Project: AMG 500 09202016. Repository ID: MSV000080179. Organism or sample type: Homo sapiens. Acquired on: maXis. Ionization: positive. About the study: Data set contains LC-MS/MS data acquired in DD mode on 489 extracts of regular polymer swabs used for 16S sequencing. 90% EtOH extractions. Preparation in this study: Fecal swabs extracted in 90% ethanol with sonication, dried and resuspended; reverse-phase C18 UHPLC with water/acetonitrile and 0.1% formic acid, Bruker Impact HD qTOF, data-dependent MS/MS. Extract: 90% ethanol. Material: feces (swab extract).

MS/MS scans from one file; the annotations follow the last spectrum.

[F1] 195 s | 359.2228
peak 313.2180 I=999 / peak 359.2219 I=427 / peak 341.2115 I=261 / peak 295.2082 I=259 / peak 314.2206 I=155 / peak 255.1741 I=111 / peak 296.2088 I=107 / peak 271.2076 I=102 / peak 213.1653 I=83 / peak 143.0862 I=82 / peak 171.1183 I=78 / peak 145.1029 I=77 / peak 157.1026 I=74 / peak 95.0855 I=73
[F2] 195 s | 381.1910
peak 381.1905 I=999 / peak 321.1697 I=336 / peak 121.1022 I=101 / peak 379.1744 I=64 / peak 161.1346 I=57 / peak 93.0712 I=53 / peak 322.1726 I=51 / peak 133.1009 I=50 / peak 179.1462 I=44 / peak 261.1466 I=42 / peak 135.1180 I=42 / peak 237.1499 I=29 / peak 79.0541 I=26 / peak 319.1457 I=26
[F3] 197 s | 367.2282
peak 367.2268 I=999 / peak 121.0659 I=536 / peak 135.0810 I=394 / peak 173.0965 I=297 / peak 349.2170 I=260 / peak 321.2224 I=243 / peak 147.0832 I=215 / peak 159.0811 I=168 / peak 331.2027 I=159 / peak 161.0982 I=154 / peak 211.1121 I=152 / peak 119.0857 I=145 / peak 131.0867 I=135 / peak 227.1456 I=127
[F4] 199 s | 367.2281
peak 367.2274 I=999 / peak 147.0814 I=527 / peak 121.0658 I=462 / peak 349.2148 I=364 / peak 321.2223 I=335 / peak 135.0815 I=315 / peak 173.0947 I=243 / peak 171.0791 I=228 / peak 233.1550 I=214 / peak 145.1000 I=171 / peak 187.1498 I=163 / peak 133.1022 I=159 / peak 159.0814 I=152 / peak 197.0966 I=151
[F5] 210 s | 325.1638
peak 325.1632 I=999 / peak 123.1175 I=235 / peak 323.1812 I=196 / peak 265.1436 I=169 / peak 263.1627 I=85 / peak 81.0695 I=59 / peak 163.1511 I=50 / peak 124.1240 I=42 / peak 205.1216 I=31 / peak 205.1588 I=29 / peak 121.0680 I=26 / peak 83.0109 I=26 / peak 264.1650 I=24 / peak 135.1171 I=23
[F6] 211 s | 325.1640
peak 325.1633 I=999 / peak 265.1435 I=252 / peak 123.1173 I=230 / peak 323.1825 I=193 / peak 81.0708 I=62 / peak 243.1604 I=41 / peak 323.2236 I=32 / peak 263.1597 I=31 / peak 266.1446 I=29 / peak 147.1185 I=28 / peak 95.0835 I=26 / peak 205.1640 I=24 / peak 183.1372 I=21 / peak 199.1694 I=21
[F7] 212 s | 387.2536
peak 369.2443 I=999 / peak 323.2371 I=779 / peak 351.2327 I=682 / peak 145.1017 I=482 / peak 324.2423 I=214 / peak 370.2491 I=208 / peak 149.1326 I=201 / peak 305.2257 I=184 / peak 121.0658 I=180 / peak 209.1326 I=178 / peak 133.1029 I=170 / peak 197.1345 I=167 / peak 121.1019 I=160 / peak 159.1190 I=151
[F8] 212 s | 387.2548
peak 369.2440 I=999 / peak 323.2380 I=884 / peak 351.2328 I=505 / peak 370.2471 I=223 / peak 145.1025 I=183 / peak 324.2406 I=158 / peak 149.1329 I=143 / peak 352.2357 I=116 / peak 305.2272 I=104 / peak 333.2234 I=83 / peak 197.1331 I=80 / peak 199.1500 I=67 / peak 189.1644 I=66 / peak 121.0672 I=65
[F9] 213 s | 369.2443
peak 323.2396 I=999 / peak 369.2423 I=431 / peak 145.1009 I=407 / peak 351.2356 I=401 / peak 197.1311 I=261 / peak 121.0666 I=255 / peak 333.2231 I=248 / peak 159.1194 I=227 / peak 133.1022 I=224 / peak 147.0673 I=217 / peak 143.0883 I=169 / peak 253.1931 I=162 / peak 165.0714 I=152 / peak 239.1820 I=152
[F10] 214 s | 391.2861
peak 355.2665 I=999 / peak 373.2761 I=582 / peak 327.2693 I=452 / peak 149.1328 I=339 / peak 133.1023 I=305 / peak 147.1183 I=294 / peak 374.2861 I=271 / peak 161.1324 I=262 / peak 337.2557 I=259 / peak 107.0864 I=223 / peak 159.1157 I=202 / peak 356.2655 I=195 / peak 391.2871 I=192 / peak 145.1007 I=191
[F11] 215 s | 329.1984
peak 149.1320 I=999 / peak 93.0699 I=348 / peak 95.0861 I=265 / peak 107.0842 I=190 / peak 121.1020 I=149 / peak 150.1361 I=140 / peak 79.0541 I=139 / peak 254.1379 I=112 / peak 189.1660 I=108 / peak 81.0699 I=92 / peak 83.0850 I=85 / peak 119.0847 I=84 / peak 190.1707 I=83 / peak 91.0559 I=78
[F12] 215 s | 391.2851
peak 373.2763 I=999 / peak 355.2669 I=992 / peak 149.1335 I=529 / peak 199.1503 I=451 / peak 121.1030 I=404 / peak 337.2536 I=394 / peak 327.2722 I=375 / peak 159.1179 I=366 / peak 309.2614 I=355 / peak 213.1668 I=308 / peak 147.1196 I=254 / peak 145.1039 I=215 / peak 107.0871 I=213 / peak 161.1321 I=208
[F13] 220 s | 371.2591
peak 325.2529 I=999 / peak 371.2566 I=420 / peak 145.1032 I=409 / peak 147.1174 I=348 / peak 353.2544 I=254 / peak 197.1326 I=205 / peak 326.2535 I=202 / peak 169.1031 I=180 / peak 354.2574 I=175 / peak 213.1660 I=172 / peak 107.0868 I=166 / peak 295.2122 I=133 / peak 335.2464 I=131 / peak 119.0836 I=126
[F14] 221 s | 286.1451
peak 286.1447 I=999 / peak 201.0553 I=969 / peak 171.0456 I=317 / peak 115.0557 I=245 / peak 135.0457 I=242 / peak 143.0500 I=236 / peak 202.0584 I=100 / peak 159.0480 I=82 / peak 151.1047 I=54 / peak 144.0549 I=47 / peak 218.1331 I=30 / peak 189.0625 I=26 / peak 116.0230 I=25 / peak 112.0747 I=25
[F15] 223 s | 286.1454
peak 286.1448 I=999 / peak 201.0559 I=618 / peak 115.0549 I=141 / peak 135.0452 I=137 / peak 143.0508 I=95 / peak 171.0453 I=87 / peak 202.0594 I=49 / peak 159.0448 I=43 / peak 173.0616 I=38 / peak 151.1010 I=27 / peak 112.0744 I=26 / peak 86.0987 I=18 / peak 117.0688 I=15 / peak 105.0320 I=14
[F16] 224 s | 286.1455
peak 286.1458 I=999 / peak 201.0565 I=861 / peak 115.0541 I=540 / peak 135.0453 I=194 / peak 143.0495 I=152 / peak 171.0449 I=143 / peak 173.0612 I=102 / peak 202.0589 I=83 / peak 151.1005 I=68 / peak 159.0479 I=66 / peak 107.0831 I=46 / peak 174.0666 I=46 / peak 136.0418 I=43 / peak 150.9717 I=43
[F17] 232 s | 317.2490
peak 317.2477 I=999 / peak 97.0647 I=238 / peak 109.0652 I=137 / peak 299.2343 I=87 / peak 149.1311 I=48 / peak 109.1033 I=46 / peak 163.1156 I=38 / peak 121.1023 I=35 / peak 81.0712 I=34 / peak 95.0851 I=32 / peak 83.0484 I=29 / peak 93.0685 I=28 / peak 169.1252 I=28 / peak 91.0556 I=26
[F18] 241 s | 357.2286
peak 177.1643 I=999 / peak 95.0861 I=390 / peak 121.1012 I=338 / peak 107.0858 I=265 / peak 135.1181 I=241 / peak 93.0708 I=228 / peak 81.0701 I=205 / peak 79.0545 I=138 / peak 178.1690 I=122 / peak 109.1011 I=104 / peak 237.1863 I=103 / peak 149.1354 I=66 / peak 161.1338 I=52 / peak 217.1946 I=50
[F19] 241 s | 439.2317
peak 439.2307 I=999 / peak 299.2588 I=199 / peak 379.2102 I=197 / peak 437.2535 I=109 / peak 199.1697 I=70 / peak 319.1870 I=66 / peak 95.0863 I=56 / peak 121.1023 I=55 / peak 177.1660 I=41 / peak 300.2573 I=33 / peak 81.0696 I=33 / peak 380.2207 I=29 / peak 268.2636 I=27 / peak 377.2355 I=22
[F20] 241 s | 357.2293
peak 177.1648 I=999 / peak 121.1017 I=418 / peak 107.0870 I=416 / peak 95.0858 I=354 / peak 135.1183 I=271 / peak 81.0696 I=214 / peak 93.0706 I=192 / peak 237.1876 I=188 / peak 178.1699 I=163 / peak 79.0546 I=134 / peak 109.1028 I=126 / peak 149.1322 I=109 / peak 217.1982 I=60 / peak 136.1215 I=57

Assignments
F1 (359.2228): C22H31O4+; most likely C22H30O4 as [M+H]+. No structure assigned. Confidence 0.93.
Possible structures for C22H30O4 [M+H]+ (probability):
- CC(=O)C1CCC2C3CCC4=CC(=O)CCC4(C)C3C(OC=O)CC12C (15%)
- CC(=O)C1CCC2C3CCC4=CC(=O)CC(C(=O)O)C4(C)C3CCC12C (6%)
- 3-hydroxy-9-oxo-9,10-seco-23,24-bisnor-1,3,5-cholatrienoate, Cc1ccc(O)cc1CCC1C(=O)CCC2(C)C(C(C)C(=O)O)CCC12 (5%)
- not listed (74%)
Fragment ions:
- 95.0855 C7H11+
- 143.0862 C11H11+
- 145.1029 C11H13+
- 157.1026 C12H13+
- 171.1183 C13H15+ loss of C9H16O4
- 213.1653 C16H21+ loss of C6H10O4
- 255.1741 C18H23O+ loss of C4H8O3
- 271.2076 C19H27O+ loss of C3H4O3
- 295.2082 C21H27O+ loss of CH2O2 + H2O
- 313.2180 C21H29O2+ loss of CH2O2
- 341.2115 C22H29O3+ loss of H2O
- 359.2219 C22H31O4+ precursor
F2 (381.1910): C18H30NaO7+; most likely C18H30O7 as [M+Na]+. No structure assigned. Confidence 0.91.
Possible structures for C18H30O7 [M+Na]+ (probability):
- 2-[6-(2,4-diacetyloxybutyl)-3-methyloxan-2-yl]ethyl acetate, CC(=O)OCCC(CC1CCC(C)C(CCOC(C)=O)O1)OC(C)=O (18%)
- not listed (82%)
Fragment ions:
- 79.0541 C6H7+
- 93.0712 C7H9+
- 121.1022 C9H13+
- 133.1009 C10H13+
- 135.1180 C10H15+
- 237.1499 C14H21O3+ loss of C4H9NaO4
- 261.1466 C14H22NaO3+ loss of C4H8O4
- 321.1697 C16H26NaO5+ loss of C2H4O2
- 381.1905 C18H30NaO7+ precursor
F3 (367.2282): The ion is C24H31O3+. Class: Steroids and steroid derivatives. Confidence 1.00.
Fragment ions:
- 119.0857 C9H11+
- 121.0659 C8H9O+
- 131.0867 C10H11+
- 135.0810 C9H11O+
- 159.0811 C11H11O+
- 173.0965 C12H13O+ loss of C12H18O2
- 211.1121 C15H15O+ loss of C9H16O2
- 227.1456 C16H19O+ loss of C8H12O2
- 321.2224 C23H29O+ loss of CH2O2
- 349.2170 C24H29O2+ loss of H2O
- 367.2268 C24H31O3+ precursor
F4 (367.2281): The ion is C24H31O3+. Class: Steroids and steroid derivatives.
Fragment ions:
- 121.0658 C8H9O+
- 133.1022 C10H13+
- 135.0815 C9H11O+
- 147.0814 C10H11O+
- 159.0814 C11H11O+
- 187.1498 C14H19+ loss of C10H12O3
- 197.0966 C14H13O+ loss of C10H18O2
- 233.1550 C15H21O2+ loss of C9H10O
- 321.2223 C23H29O+ loss of CH2O2
- 367.2274 C24H31O3+ precursor
F5 (325.1638): C15H26NaO6+; most likely C15H26O6 as [M+Na]+. No structure assigned. Confidence 0.93.
Possible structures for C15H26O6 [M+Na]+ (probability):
- 2,2-bis(acetyloxymethyl)heptyl acetate, CCCCCC(COC(C)=O)(COC(C)=O)COC(C)=O (8%)
- (3,6-diacetyloxy-2,4-dimethylheptyl) acetate, CC(=O)OCC(C)C(OC(C)=O)C(C)CC(C)OC(C)=O (8%)
- not listed (84%)
Fragment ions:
- 81.0695 C6H9+
- 83.0109 C2H4NaO2+
- 123.1175 C9H15+
- 135.1171 C10H15+ loss of C5H11NaO6
- 205.1588 C14H21O+ loss of CH5NaO5
- 263.1627 C14H24NaO3+ loss of CH2O3
- 325.1632 C15H26NaO6+ precursor
F6 (325.1640): C15H26NaO6+; most likely C15H26O6 as [M+Na]+. No structure assigned.
Possible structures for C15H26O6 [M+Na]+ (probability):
- 2,2-bis(acetyloxymethyl)heptyl acetate, CCCCCC(COC(C)=O)(COC(C)=O)COC(C)=O (8%)
- (3,6-diacetyloxy-2,4-dimethylheptyl) acetate, CC(=O)OCC(C)C(OC(C)=O)C(C)CC(C)OC(C)=O (8%)
- not listed (84%)
Fragment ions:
- 81.0708 C6H9+
- 123.1173 C9H15+
- 147.1185 C11H15+ loss of C4H11NaO6
- 183.1372 C9H20NaO2+ loss of C6H6O4
- 199.1694 C12H23O2+ loss of C3H3NaO4
- 243.1604 C13H23O4+ loss of C2H3NaO2
- 325.1633 C15H26NaO6+ precursor
F7 (387.2536): The ion is C24H35O4+. Class: Steroids and steroid derivatives. Confidence 1.00.
Possible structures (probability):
- 3a-7,12-diketo-cholanic-acid, CC(CCC(=O)O)C1CCC2C3C(=O)CC4CC(O)CCC4(C)C3CC(=O)C12C as [M+H-H2O]+ (10%)
- 3,12-Dioxo-5beta-chol-7-en-24-oic Acid, CC(CCC(=O)O)C1CCC2C3=CCC4CC(=O)CCC4(C)C3CC(=O)C21C as [M+H]+ (9%)
- not listed (81%)
Fragment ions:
- 121.0658 C8H9O+
- 121.1019 C9H13+
- 133.1029 C10H13+
- 145.1017 C11H13+
- 149.1326 C11H17+
- 197.1345 C15H17+ loss of C9H18O4
- 209.1326 C16H17+ loss of C8H18O4
- 305.2257 C23H29+ loss of CH6O4
- 323.2371 C23H31O+ loss of CH2O2 + H2O
- 351.2327 C24H31O2+ loss of 2 H2O
- 369.2443 C24H33O3+ loss of H2O
F8 (387.2548): The ion is C24H35O4+. Class: Steroids and steroid derivatives.
Fragment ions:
- 145.1025 C11H13+
- 149.1329 C11H17+
- 189.1644 C14H21+ loss of C10H14O4
- 197.1331 C15H17+ loss of C9H18O4
- 199.1500 C15H19+ loss of C9H16O4
- 305.2272 C23H29+ loss of CH6O4
- 323.2380 C23H31O+ loss of CH2O2 + H2O
- 333.2234 C24H29O+ loss of 3 H2O
- 351.2328 C24H31O2+ loss of 2 H2O
- 369.2440 C24H33O3+ loss of H2O
F9 (369.2443): The ion is C24H33O3+.
Fragment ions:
- 121.0666 C8H9O+
- 133.1022 C10H13+
- 145.1009 C11H13+
- 165.0714 C13H9+
- 239.1820 C18H23+ loss of C6H10O3
- 323.2396 C23H31O+ loss of CH2O2
- 333.2231 C24H29O+ loss of 2 H2O
- 351.2356 C24H31O2+ loss of H2O
- 369.2423 C24H33O3+ precursor
F10 (391.2861): C24H39O4+; most likely C24H38O4 as [M+H]+. No structure assigned. Class: Steroids and steroid derivatives. Confidence 0.94.
Possible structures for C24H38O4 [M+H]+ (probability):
- 12-Ketolithocholic acid, CC(CCC(=O)O)C1CCC2C3CCC4CC(O)CCC4(C)C3CC(=O)C12C (20%)
- 3beta-Hydroxy-11-oxo-5beta-cholan-24-oic Acid, CC(CCC(=O)O)C1CCC2C3CCC4CC(O)CCC4(C)C3C(=O)CC12C (6%)
- 3a,7k-chenodeoxy-cholic-acid, CC(CCC(=O)O)C1CCC2C3C(=O)CC4CC(O)CCC4(C)C3CCC12C (6%)
- 7beta-Hydroxy-12-oxo-5beta-cholan-24-oic Acid, CC(CCC(=O)O)C1CCC2C3C(O)CC4CCCCC4(C)C3CC(=O)C12C (3%)
- not listed (65%)
Fragment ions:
- 107.0864 C8H11+
- 133.1023 C10H13+
- 145.1007 C11H13+
- 147.1183 C11H15+
- 149.1328 C11H17+
- 161.1324 C12H17+
- 327.2693 C23H35O+ loss of CH2O2 + H2O
- 337.2557 C24H33O+ loss of 3 H2O
- 355.2665 C24H35O2+ loss of 2 H2O
- 373.2761 C24H37O3+ loss of H2O
- 374.2861 C24H38O3+•
- 391.2871 C24H39O4+ precursor
F11 (329.1984): C17H29O6+; most likely C17H28O6 as [M+H]+. No structure assigned.
Fragment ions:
- 79.0541 C6H7+
- 81.0699 C6H9+
- 83.0850 C6H11+
- 91.0559 C7H7+
- 93.0699 C7H9+
- 95.0861 C7H11+
- 121.1020 C9H13+
- 149.1320 C11H17+ loss of C6H12O6
- 189.1660 C14H21+ loss of C3H8O6
F12 (391.2851): C24H39O4+; most likely C24H38O4 as [M+H]+. No structure assigned. Class: Steroids and steroid derivatives. Confidence 0.94.
Possible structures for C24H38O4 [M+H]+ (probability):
- 12-Ketolithocholic acid, CC(CCC(=O)O)C1CCC2C3CCC4CC(O)CCC4(C)C3CC(=O)C12C (20%)
- 3beta-Hydroxy-11-oxo-5beta-cholan-24-oic Acid, CC(CCC(=O)O)C1CCC2C3CCC4CC(O)CCC4(C)C3C(=O)CC12C (6%)
- 3a,7k-chenodeoxy-cholic-acid, CC(CCC(=O)O)C1CCC2C3C(=O)CC4CC(O)CCC4(C)C3CCC12C (6%)
- 7beta-Hydroxy-12-oxo-5beta-cholan-24-oic Acid, CC(CCC(=O)O)C1CCC2C3C(O)CC4CCCCC4(C)C3CC(=O)C12C (3%)
- not listed (65%)
Fragment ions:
- 107.0871 C8H11+
- 149.1335 C11H17+
- 159.1179 C12H15+
- 161.1321 C12H17+
- 199.1503 C15H19+ loss of C9H20O4
- 309.2614 C23H33+ loss of CH6O4
- 327.2722 C23H35O+ loss of CH2O2 + H2O
- 337.2536 C24H33O+ loss of 3 H2O
- 355.2669 C24H35O2+ loss of 2 H2O
- 373.2763 C24H37O3+ loss of H2O
F13 (371.2591): The ion is C24H35O3+.
Fragment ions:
- 107.0868 C8H11+
- 147.1174 C11H15+
- 169.1031 C13H13+
- 197.1326 C15H17+ loss of C9H18O3
- 213.1660 C16H21+ loss of C8H14O3
- 325.2529 C23H33O+ loss of CH2O2
- 354.2574 C24H34O2+•
- 371.2566 C24H35O3+ precursor
F14 (286.1451): Piperine, C17H19NO3, [M+H]+, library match (level 2). SMILES O=C(C=CC=Cc1ccc2c(c1)OCO2)N1CCCCC1. Class: Alkaloids and derivatives.
Fragment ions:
- 115.0557 C9H7+ loss of C8H13NO3
- 135.0457 C8H7O2+ loss of C9H13NO
- 143.0500 C10H7O+ loss of C7H13NO2
- 171.0456 C11H7O2+ loss of C6H13NO
- 201.0553 C12H9O3+ (piece *C(=O)C=CC=Cc1ccc2c(c1)OCO2)
- 286.1447 C17H20NO3+ precursor
F15 (286.1454): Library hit: Piperine; C17H19NO3; [M+H]+; O=C(C=CC=Cc1ccc2c(c1)OCO2)N1CCCCC1. Class: Alkaloids and derivatives.
Fragment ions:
- 115.0549 C9H7+ loss of C8H13NO3
- 135.0452 C8H7O2+ loss of C9H13NO
- 143.0508 C10H7O+ loss of C7H13NO2
- 159.0448 C10H7O2+ loss of C7H13NO
- 171.0453 C11H7O2+ loss of C6H13NO
- 173.0616 C11H9O2+ (piece *C=CC=Cc1ccc2c(c1)OCO2)
- 201.0559 C12H9O3+ (piece *C(=O)C=CC=Cc1ccc2c(c1)OCO2)
- 286.1448 C17H20NO3+ precursor
F16 (286.1455): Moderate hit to Piperine, O=C(C=CC=Cc1ccc2c(c1)OCO2)N1CCCCC1; C17H19NO3 as [M+H]+. The formula is firmer than the structure. Belongs to Alkaloids and derivatives.
Fragment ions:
- 115.0541 C9H7+ loss of C8H13NO3
- 135.0453 C8H7O2+ loss of C9H13NO
- 143.0495 C10H7O+ loss of C7H13NO2
- 171.0449 C11H7O2+ loss of C6H13NO
- 173.0612 C11H9O2+ loss of C6H11NO
- 201.0565 C12H9O3+ loss of C5H11N
- 286.1458 C17H20NO3+ precursor
F17 (317.2490): The ion is C21H33O2+. Class: Steroids and steroid derivatives. Confidence 1.00.
Possible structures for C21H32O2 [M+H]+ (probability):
- 20-hydroxypregn-4-en-3-one, CC(O)C1CCC2C3CCC4=CC(=O)CCC4(C)C3CCC12C (25%)
- Calusterone, CC1CC2=CC(=O)CCC2(C)C2CCC3(C)C(CCC3(C)O)C12 (10%)
- Ethyltestosterone, CCC1(O)CCC2C3CCC4=CC(=O)CCC4(C)C3CCC21C (6%)
- CC1(C)CC(O)C2(C)CCC3C(CCC4=CC(=O)CCC43C)C12 (5%)
- CCC12CCC3C(CCC4=CC(=O)CCC43C)C1CCC2(C)O (3%)
- not listed (51%)
Fragment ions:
- 81.0712 C6H9+
- 83.0484 C5H7O+
- 91.0556 C7H7+
- 95.0851 C7H11+
- 97.0647 C6H9O+
- 109.0652 C7H9O+
- 121.1023 C9H13+ loss of C12H20O2
- 317.2477 C21H33O2+ precursor
F18 (357.2286): C19H33O6+; most likely C19H32O6 as [M+H]+. No structure assigned. Confidence 0.97.
Fragment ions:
- 79.0545 C6H7+
- 81.0701 C6H9+
- 93.0708 C7H9+
- 95.0861 C7H11+
- 107.0858 C8H11+
- 109.1011 C8H13+
- 121.1012 C9H13+
- 135.1181 C10H15+
- 161.1338 C12H17+ loss of C7H16O6
- 177.1643 C13H21+ loss of C6H12O6
- 217.1946 C16H25+ loss of C3H8O6
- 237.1863 C15H25O2+ loss of C4H8O4
F19 (439.2317): C21H36NaO8+; most likely C21H36O8 as [M+Na]+. No structure assigned.
Fragment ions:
- 81.0696 C6H9+
- 95.0863 C7H11+
- 121.1023 C9H13+
- 199.1697 C12H23O2+
- 299.2588 C18H35O3+ loss of C3HNaO5
- 319.1870 C17H28NaO4+ loss of C4H8O4
- 379.2102 C19H32NaO6+ loss of C2H4O2
- 439.2307 C21H36NaO8+ precursor
F20 (357.2293): C19H33O6+; most likely C19H32O6 as [M+H]+. No structure assigned.
Fragment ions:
- 79.0546 C6H7+
- 81.0696 C6H9+
- 93.0706 C7H9+
- 95.0858 C7H11+
- 107.0870 C8H11+
- 109.1028 C8H13+
- 121.1017 C9H13+
- 135.1183 C10H15+
- 149.1322 C11H17+
- 177.1648 C13H21+ loss of C6H12O6
- 237.1876 C15H25O2+ loss of C4H8O4
